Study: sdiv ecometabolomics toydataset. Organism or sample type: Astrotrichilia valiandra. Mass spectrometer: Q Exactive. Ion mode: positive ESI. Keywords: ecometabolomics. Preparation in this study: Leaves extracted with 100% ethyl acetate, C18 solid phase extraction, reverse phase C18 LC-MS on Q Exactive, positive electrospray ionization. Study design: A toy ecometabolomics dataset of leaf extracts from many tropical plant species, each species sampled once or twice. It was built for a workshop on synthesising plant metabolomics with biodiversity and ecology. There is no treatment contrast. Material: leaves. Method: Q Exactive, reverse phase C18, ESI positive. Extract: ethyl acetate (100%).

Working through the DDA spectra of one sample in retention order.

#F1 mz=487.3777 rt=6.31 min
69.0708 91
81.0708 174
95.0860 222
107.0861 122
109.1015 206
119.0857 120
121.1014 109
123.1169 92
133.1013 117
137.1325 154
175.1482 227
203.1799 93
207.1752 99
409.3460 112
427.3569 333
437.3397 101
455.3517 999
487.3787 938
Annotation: The ion is C31H51O4+. Confidence 0.98.
Assigned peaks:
  69.0708 C5H9+
  81.0708 C6H9+
  95.0860 C7H11+
  107.0861 C8H11+
  109.1015 C8H13+
  119.0857 C9H11+
  121.1014 C9H13+
  123.1169 C9H15+
  133.1013 C10H13+
  137.1325 C10H17+
  175.1482 C13H19+
  203.1799 C15H23+
  207.1752 C14H23O+
  409.3460 C29H45O+ (C2H6O3 lost)
  427.3569 C29H47O2+ (C2H4O2 lost)
  455.3517 C30H47O3+ (CH4O lost)
  487.3787 C31H51O4+ precursor

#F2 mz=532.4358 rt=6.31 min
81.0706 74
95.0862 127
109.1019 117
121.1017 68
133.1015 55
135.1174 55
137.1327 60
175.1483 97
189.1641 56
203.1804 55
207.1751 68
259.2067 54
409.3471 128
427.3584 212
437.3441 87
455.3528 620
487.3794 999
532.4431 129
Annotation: The ion is C33H58NO4+. Confidence 0.93.
Assigned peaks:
  81.0706 C6H9+
  95.0862 C7H11+
  109.1019 C8H13+
  121.1017 C9H13+
  133.1015 C10H13+
  135.1174 C10H15+
  137.1327 C10H17+
  175.1483 C13H19+
  189.1641 C14H21+
  203.1804 C15H23+
  207.1751 C14H23O+
  259.2067 C18H27O+
  427.3584 C29H47O2+
  437.3441 C30H45O2+ (C3H13NO2 lost)
  455.3528 C30H47O3+ (C3H11NO lost)
  487.3794 C31H51O4+ (C2H7N lost)
  532.4431 C33H58NO4+ precursor

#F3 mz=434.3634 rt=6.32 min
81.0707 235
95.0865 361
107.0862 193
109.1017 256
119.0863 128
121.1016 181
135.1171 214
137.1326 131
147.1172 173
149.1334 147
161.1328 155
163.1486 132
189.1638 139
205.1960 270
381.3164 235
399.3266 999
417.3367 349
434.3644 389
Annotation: The ion is C27H48NO3+. Confidence 1.00.
Assigned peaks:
  81.0707 C6H9+
  95.0865 C7H11+
  107.0862 C8H11+
  109.1017 C8H13+
  119.0863 C9H11+
  121.1016 C9H13+
  135.1171 C10H15+
  137.1326 C10H17+
  147.1172 C11H15+
  149.1334 C11H17+
  161.1328 C12H17+
  163.1486 C12H19+
  189.1638 C14H21+
  205.1960 C15H25+
  381.3164 C27H41O+ (2 H2O + NH3 lost)
  399.3266 C27H43O2+ (H2O + NH3 lost)
  417.3367 C27H45O3+ (NH3 lost)
  434.3644 C27H48NO3+ precursor

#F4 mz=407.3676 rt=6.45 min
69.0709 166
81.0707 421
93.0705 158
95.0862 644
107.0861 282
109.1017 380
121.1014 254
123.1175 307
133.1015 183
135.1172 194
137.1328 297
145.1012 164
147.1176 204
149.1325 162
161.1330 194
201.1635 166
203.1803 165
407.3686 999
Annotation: The ion is C30H47+. Confidence 0.97.
Assigned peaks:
  69.0709 C5H9+
  81.0707 C6H9+
  93.0705 C7H9+
  95.0862 C7H11+
  107.0861 C8H11+
  109.1017 C8H13+
  121.1014 C9H13+
  123.1175 C9H15+
  133.1015 C10H13+
  135.1172 C10H15+
  137.1328 C10H17+
  145.1012 C11H13+
  147.1176 C11H15+
  149.1325 C11H17+
  161.1330 C12H17+
  201.1635 C15H21+
  203.1803 C15H23+
  407.3686 C30H47+ precursor

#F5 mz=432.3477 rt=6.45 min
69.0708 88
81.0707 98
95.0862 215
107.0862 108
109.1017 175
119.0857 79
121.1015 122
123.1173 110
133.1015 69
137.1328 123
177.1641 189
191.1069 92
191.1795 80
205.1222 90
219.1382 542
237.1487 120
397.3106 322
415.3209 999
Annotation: The ion is C27H46NO3+. Confidence 1.00.
Assigned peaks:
  69.0708 C5H9+
  81.0707 C6H9+
  95.0862 C7H11+
  107.0862 C8H11+
  109.1017 C8H13+
  119.0857 C9H11+
  121.1015 C9H13+
  123.1173 C9H15+
  133.1015 C10H13+
  137.1328 C10H17+
  177.1641 C13H21+
  191.1069 C12H15O2+
  191.1795 C14H23+
  205.1222 C13H17O2+
  219.1382 C14H19O2+
  237.1487 C14H21O3+
  397.3106 C27H41O2+ (H2O + NH3 lost)
  415.3209 C27H43O3+ (NH3 lost)

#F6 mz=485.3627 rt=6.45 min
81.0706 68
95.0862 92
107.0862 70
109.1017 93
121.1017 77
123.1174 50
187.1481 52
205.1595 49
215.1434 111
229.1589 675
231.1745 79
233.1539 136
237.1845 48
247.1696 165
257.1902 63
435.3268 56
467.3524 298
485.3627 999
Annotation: The ion is C31H49O4+. Confidence 0.99.
Assigned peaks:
  81.0706 C6H9+
  95.0862 C7H11+
  107.0862 C8H11+
  109.1017 C8H13+
  121.1017 C9H13+
  123.1174 C9H15+
  187.1481 C14H19+
  205.1595 C14H21O+
  215.1434 C15H19O+
  229.1589 C16H21O+
  231.1745 C16H23O+
  233.1539 C15H21O2+
  247.1696 C16H23O2+
  257.1902 C18H25O+
  435.3268 C30H43O2+ (CH6O2 lost)
  467.3524 C31H47O3+ (H2O lost)
  485.3627 C31H49O4+ precursor

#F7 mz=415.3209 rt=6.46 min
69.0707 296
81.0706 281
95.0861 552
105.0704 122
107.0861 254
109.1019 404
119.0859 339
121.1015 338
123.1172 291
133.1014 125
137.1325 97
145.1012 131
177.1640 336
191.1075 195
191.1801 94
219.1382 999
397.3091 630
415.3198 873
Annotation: The ion is C27H43O3+. Confidence 1.00. Co-elutes with F5, which gives this ion as a fragment: possibly formed in the source.
Assigned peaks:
  69.0707 C5H9+
  81.0706 C6H9+
  95.0861 C7H11+
  105.0704 C8H9+
  107.0861 C8H11+
  109.1019 C8H13+
  119.0859 C9H11+
  121.1015 C9H13+
  123.1172 C9H15+
  133.1014 C10H13+
  137.1325 C10H17+
  145.1012 C11H13+
  177.1640 C13H21+
  191.1075 C12H15O2+
  191.1801 C14H23+
  219.1382 C14H19O2+
  415.3198 C27H43O3+ precursor

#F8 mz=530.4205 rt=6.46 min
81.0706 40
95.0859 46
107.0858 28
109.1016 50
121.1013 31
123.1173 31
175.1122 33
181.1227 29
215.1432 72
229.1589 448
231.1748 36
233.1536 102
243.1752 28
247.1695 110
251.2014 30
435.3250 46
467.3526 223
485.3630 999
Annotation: Formula only (level 4): ion C33H56NO4+; adduct uncertain.
Assigned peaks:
  81.0706 C6H9+
  95.0859 C7H11+
  109.1016 C8H13+
  215.1432 C15H19O+
  229.1589 C16H21O+
  233.1536 C15H21O2+
  247.1695 C16H23O2+
  467.3526 C31H47O3+ (C2H9NO lost)
  485.3630 C31H49O4+ (C2H7N lost)

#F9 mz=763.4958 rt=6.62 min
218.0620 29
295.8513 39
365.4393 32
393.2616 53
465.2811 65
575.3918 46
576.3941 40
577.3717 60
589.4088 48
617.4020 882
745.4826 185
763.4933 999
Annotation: Unassigned.

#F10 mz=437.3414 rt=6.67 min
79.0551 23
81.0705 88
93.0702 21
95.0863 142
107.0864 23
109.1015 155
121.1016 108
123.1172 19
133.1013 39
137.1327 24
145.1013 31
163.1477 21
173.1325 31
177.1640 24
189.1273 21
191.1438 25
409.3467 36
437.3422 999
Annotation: The ion is C30H45O2+. Confidence 0.98.
Assigned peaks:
  79.0551 C6H7+
  81.0705 C6H9+
  93.0702 C7H9+
  95.0863 C7H11+
  107.0864 C8H11+
  109.1015 C8H13+
  121.1016 C9H13+
  123.1172 C9H15+
  133.1013 C10H13+
  137.1327 C10H17+
  145.1013 C11H13+
  163.1477 C12H19+
  173.1325 C13H17+
  177.1640 C13H21+
  189.1273 C13H17O+
  191.1438 C13H19O+
  409.3467 C29H45O+ (CO lost)
  437.3422 C30H45O2+ precursor
Candidates, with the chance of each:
  Betulonic acid, C=C(C)C1CCC2(C(=O)O)CCC3(C)C(CCC4C5(C)CCC(=O)C(C)(C)C5CCC43C)C12 as [M+H-H2O]+ 0.07
  CC1(C)CCC2(C)CCC3(C)C(C(=O)C=C4C5(C)C=CC(=O)C(C)(C)C5CCC43C)C2C1 as [M+H]+ 0.05
  Moronic acid, CC1(C)C=C2C3CCC4C5(C)CCC(=O)C(C)(C)C5CCC4(C)C3(C)CCC2(C(=O)O)CC1 as [M+H-H2O]+ 0.03
  none of these 0.85

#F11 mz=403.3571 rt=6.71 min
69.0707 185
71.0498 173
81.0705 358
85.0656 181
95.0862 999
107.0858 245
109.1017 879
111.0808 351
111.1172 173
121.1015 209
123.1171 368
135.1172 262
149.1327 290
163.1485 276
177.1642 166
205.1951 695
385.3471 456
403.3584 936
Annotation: The ion is C27H47O2+. Confidence 0.99.
Assigned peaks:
  69.0707 C5H9+
  71.0498 C4H7O+
  81.0705 C6H9+
  85.0656 C5H9O+
  95.0862 C7H11+
  107.0858 C8H11+
  109.1017 C8H13+
  111.0808 C7H11O+
  111.1172 C8H15+
  121.1015 C9H13+
  123.1171 C9H15+
  135.1172 C10H15+
  149.1327 C11H17+
  163.1485 C12H19+
  177.1642 C13H21+
  205.1951 C15H25+
  385.3471 C27H45O+ (H2O lost)
  403.3584 C27H47O2+ precursor

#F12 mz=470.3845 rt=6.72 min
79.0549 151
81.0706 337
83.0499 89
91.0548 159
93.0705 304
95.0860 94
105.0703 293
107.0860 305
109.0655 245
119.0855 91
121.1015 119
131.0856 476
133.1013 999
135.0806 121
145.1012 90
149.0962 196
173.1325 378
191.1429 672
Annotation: Level 4: C27H52NO5+.
Assigned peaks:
  79.0549 C6H7+
  81.0706 C6H9+
  83.0499 C5H7O+
  91.0548 C7H7+
  93.0705 C7H9+
  95.0860 C7H11+
  105.0703 C8H9+
  107.0860 C8H11+
  109.0655 C7H9O+
  119.0855 C9H11+
  121.1015 C9H13+
  131.0856 C10H11+
  133.1013 C10H13+
  135.0806 C9H11O+
  145.1012 C11H13+
  149.0962 C10H13O+
  173.1325 C13H17+
  191.1429 C13H19O+

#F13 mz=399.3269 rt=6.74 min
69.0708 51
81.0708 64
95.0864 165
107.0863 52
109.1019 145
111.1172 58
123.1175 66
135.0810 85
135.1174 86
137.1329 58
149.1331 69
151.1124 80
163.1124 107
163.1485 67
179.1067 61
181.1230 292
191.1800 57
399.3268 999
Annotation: Tentative composition C27H43O2+. Confidence 0.80.
Assigned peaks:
  69.0708 C5H9+
  81.0708 C6H9+
  95.0864 C7H11+
  107.0863 C8H11+
  109.1019 C8H13+
  111.1172 C8H15+
  123.1175 C9H15+
  135.0810 C9H11O+
  135.1174 C10H15+
  137.1329 C10H17+
  149.1331 C11H17+
  151.1124 C10H15O+
  163.1124 C11H15O+
  163.1485 C12H19+
  179.1067 C11H15O2+
  181.1230 C11H17O2+
  191.1800 C14H23+
  399.3268 C27H43O2+ precursor

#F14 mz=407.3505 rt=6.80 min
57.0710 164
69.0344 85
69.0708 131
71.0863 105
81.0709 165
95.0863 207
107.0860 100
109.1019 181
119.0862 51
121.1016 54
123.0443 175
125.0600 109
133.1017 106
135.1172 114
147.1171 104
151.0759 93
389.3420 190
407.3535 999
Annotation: The ion is C26H47O3+. Confidence 0.99.
Assigned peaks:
  57.0710 C4H9+
  69.0344 C4H5O+
  69.0708 C5H9+
  71.0863 C5H11+
  81.0709 C6H9+
  95.0863 C7H11+
  107.0860 C8H11+
  109.1019 C8H13+
  119.0862 C9H11+
  121.1016 C9H13+
  123.0443 C7H7O2+
  125.0600 C7H9O2+
  133.1017 C10H13+
  135.1172 C10H15+
  147.1171 C11H15+
  151.0759 C9H11O2+
  389.3420 C26H45O2+ (H2O lost)
  407.3535 C26H47O3+ precursor

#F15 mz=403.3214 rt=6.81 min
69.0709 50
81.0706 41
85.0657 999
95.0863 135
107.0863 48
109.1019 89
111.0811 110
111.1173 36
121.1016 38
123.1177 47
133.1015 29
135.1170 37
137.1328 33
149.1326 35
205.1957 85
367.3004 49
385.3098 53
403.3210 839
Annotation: Formula only (level 4): ion C26H43O3+; adduct uncertain.
Assigned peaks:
  69.0709 C5H9+
  81.0706 C6H9+
  85.0657 C5H9O+
  95.0863 C7H11+
  107.0863 C8H11+
  109.1019 C8H13+
  111.0811 C7H11O+
  123.1177 C9H15+
  205.1957 C15H25+
  367.3004 C26H39O+ (2 H2O lost)
  385.3098 C26H41O2+ (H2O lost)
  403.3210 C26H43O3+ precursor

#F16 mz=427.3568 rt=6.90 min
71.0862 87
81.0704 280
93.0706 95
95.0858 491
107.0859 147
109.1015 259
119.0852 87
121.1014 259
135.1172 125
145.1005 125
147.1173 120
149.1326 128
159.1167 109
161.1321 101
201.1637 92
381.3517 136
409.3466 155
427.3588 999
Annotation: The ion is C29H47O2+. Confidence 0.99.
Assigned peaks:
  71.0862 C5H11+
  81.0704 C6H9+
  93.0706 C7H9+
  95.0858 C7H11+
  107.0859 C8H11+
  109.1015 C8H13+
  119.0852 C9H11+
  121.1014 C9H13+
  135.1172 C10H15+
  147.1173 C11H15+
  149.1326 C11H17+
  159.1167 C12H15+
  161.1321 C12H17+
  201.1637 C15H21+
  381.3517 C28H45+ (CH2O2 lost)
  409.3466 C29H45O+ (H2O lost)
  427.3588 C29H47O2+ precursor

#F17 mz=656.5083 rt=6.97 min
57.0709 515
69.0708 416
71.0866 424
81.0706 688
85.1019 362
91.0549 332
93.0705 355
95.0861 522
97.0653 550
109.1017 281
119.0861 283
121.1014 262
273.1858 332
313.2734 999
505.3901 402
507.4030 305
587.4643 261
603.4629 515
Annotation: C37H70NO8+; most likely C37H66O8 as [M+NH4]+. No structure assigned. Class: Fatty Acyls. Confidence 0.98.
Assigned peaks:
  57.0709 C4H9+
  69.0708 C5H9+
  71.0866 C5H11+
  81.0706 C6H9+
  85.1019 C6H13+
  91.0549 C7H7+
  93.0705 C7H9+
  95.0861 C7H11+
  97.0653 C6H9O+
  109.1017 C8H13+
  119.0861 C9H11+
  121.1014 C9H13+
  273.1858 C18H25O2+
  313.2734 C19H37O3+
  603.4629 C37H63O6+ (2 H2O + NH3 lost)
Candidates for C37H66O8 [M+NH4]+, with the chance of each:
  CCCCCCCCCCCCCCCC(=O)OCC(O)COC(=O)CC=CCC1C(O)CC(O)C1C=CC(O)CCCCC 0.08
  Bullatalicin, CCCCCCCCCCC(O)C1CCC(C(O)CCC(O)C2CCC(CCCCCCCC(O)CC3=CC(C)OC3=O)O2)O1 0.04
  none of these 0.88

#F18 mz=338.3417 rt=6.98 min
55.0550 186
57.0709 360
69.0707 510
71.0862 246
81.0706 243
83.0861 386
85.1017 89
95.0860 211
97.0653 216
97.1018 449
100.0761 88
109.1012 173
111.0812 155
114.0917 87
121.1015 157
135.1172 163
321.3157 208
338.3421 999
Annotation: FA 22:1 amide, C22H43NO, [M+H]+ (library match).
Assigned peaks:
  55.0550 C4H7+
  57.0709 C4H9+
  69.0707 C5H9+
  71.0862 C5H11+
  81.0706 C6H9+
  83.0861 C6H11+
  85.1017 C6H13+
  95.0860 C7H11+
  97.0653 C6H9O+
  97.1018 C7H13+
  100.0761 C5H10NO+
  109.1012 C8H13+
  111.0812 C7H11O+
  114.0917 C6H12NO+
  121.1015 C9H13+
  135.1172 C10H15+
  338.3421 C22H44NO+ precursor

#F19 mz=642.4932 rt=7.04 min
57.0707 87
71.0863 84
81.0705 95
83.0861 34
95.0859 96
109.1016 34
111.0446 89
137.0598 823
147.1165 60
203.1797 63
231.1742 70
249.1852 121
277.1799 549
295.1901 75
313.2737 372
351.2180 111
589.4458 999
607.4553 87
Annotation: C36H68NO8+; most likely C36H64O8 as [M+NH4]+. No structure assigned. Confidence 0.91.
Assigned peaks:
  57.0707 C4H9+
  71.0863 C5H11+
  81.0705 C6H9+
  95.0859 C7H11+
  111.0446 C6H7O2+
  137.0598 C8H9O2+
  147.1165 C11H15+
  203.1797 C15H23+
  231.1742 C16H23O+
  249.1852 C16H25O2+
  277.1799 C17H25O3+
  295.1901 C17H27O4+
  313.2737 C19H37O3+
  351.2180 C20H31O5+
  589.4458 C36H61O6+ (2 H2O + NH3 lost)

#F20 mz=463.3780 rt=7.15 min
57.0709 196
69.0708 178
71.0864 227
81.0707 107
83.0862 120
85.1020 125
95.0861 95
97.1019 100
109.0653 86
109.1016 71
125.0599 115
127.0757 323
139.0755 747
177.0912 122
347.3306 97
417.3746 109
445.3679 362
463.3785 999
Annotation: The ion is C29H51O4+. Confidence 0.98.
Assigned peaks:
  57.0709 C4H9+
  69.0708 C5H9+
  71.0864 C5H11+
  81.0707 C6H9+
  83.0862 C6H11+
  85.1020 C6H13+
  95.0861 C7H11+
  97.1019 C7H13+
  109.0653 C7H9O+
  109.1016 C8H13+
  125.0599 C7H9O2+
  127.0757 C7H11O2+
  139.0755 C8H11O2+
  177.0912 C11H13O2+
  347.3306 C24H43O+
  417.3746 C28H49O2+ (CH2O2 lost)
  445.3679 C29H49O3+ (H2O lost)
  463.3785 C29H51O4+ precursor

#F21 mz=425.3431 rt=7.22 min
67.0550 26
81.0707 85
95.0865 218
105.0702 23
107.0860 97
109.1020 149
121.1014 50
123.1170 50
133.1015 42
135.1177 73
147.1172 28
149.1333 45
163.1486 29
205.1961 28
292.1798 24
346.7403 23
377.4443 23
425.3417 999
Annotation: The ion is C29H45O2+. Confidence 1.00.
Assigned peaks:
  67.0550 C5H7+
  81.0707 C6H9+
  95.0865 C7H11+
  105.0702 C8H9+
  107.0860 C8H11+
  109.1020 C8H13+
  121.1014 C9H13+
  123.1170 C9H15+
  133.1015 C10H13+
  135.1177 C10H15+
  147.1172 C11H15+
  149.1333 C11H17+
  163.1486 C12H19+
  205.1961 C15H25+
  425.3417 C29H45O2+ precursor

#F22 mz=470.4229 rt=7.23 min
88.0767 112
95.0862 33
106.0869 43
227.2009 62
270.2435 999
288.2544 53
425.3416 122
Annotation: C28H56NO4+; most likely C28H55NO4 as [M+H]+. No structure assigned. Confidence 0.97.
Assigned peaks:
  88.0767 C4H10NO+
  106.0869 C4H12NO2+
  227.2009 C14H27O2+
  270.2435 C16H32NO2+
  288.2544 C16H34NO3+
Candidates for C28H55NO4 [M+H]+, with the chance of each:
  2-[dodecanoyl(2-hydroxyethyl)amino]ethyl dodecanoate, CCCCCCCCCCCC(=O)OCCN(CCO)C(=O)CCCCCCCCCCC 0.43
  2-(2-dodecanoyloxyethylamino)ethyl dodecanoate, CCCCCCCCCCCC(=O)OCCNCCOC(=O)CCCCCCCCCCC 0.08
  none of these 0.49

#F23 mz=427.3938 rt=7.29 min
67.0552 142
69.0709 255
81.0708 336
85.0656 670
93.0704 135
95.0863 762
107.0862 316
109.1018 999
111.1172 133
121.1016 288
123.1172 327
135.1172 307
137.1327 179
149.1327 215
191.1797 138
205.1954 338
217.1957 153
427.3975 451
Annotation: C30H51O+; most likely C30H50O as [M+H]+. No structure assigned. Class: Prenol lipids. Confidence 0.95.
Assigned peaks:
  67.0552 C5H7+
  69.0709 C5H9+
  81.0708 C6H9+
  85.0656 C5H9O+
  93.0704 C7H9+
  95.0863 C7H11+
  107.0862 C8H11+
  109.1018 C8H13+
  111.1172 C8H15+
  121.1016 C9H13+
  123.1172 C9H15+
  135.1172 C10H15+
  137.1327 C10H17+
  149.1327 C11H17+
  191.1797 C14H23+
  205.1954 C15H25+
  217.1957 C16H25+
  427.3975 C30H51O+ precursor
Candidates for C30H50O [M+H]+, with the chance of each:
  Friedelin, CC1C(=O)CCC2C1(C)CCC1C2(C)CCC2(C)C3CC(C)(C)CCC3(C)CCC12C 0.33
  Germanicol, CC1(C)C=C2C3CCC4C5(C)CCC(O)C(C)(C)C5CCC4(C)C3(C)CCC2(C)CC1 0.08
  CC1C(=O)CCC2C1(C)CCC1(C)C3(C)CCC4(C)CCC(C)(C)CC4C3CCC21C 0.05
  CC1CC(C)(C)CC2C1CCC1(C)C3CCC4(C)C(C)C(=O)CCC4C3(C)CCC21C 0.03
  none of these 0.51

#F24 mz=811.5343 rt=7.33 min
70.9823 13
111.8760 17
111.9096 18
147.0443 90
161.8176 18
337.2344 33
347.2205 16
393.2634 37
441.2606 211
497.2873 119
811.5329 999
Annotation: No annotation.

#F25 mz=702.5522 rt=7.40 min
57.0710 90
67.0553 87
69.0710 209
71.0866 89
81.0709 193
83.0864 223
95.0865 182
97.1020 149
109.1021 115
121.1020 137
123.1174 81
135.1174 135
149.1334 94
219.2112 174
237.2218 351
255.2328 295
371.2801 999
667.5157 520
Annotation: C39H76NO9+; most likely C39H72O9 as [M+NH4]+. No structure assigned. Confidence 0.99.
Assigned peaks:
  57.0710 C4H9+
  67.0553 C5H7+
  69.0710 C5H9+
  71.0866 C5H11+
  81.0709 C6H9+
  83.0864 C6H11+
  95.0865 C7H11+
  97.1020 C7H13+
  109.1021 C8H13+
  121.1020 C9H13+
  123.1174 C9H15+
  135.1174 C10H15+
  149.1334 C11H17+
  219.2112 C16H27+
  237.2218 C16H29O+
  255.2328 C16H31O2+
  371.2801 C21H39O5+
  667.5157 C39H71O8+ (H2O + NH3 lost)
Candidates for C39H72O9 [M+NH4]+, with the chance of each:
  1,3-di-(16'-acetoxy-palmitoyl)-glycerol, CC(=O)OCCCCCCCCCCCCCCCC(=O)OCC(O)COC(=O)CCCCCCCCCCCCCCCOC(C)=O 0.15
  CC(=O)OCCCCCCCCCCCCCCCC(=O)OCC(CO)OC(=O)CCCCCCCCCCCCCCCOC(C)=O (in silico) 0.05
  none of these 0.80

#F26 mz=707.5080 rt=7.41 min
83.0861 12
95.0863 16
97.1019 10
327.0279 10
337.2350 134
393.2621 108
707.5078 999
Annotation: C39H72NaO9+; most likely C39H72O9 as [M+Na]+. No structure assigned. Confidence 0.94.
Assigned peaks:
  83.0861 C6H11+
  95.0863 C7H11+
  97.1019 C7H13+
  337.2350 C18H34NaO4+
  393.2621 C21H38NaO5+
  707.5078 C39H72NaO9+ precursor

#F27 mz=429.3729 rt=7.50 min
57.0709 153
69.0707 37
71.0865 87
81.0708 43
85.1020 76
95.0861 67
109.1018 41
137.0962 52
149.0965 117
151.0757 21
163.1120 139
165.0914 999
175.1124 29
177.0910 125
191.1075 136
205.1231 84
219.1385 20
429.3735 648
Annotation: The ion is C29H49O2+. Class: Prenol lipids. Confidence 0.98.
Assigned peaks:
  57.0709 C4H9+
  71.0865 C5H11+
  81.0708 C6H9+
  85.1020 C6H13+
  95.0861 C7H11+
  109.1018 C8H13+
  137.0962 C9H13O+
  149.0965 C10H13O+
  163.1120 C11H15O+
  165.0914 C10H13O2+
  177.0910 C11H13O2+
  191.1075 C12H15O2+
  205.1231 C13H17O2+
  429.3735 C29H49O2+ precursor

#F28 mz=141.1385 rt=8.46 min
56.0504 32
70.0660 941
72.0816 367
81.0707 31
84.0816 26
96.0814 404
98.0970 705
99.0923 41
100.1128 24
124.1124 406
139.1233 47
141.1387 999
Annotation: C8H17N2+; most likely C8H16N2 as [M+H]+. No structure assigned. Confidence 0.72.
Assigned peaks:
  70.0660 C4H8N+ (C4H9N lost)
  72.0816 C4H10N+ (C4H7N lost)
  96.0814 C6H10N+ (C2H7N lost)
  98.0970 C6H12N+ (C2H5N lost)
  99.0923 C5H11N2+ (C3H6 lost)
  124.1124 C8H14N+ (NH3 lost)
  141.1387 C8H17N2+ precursor
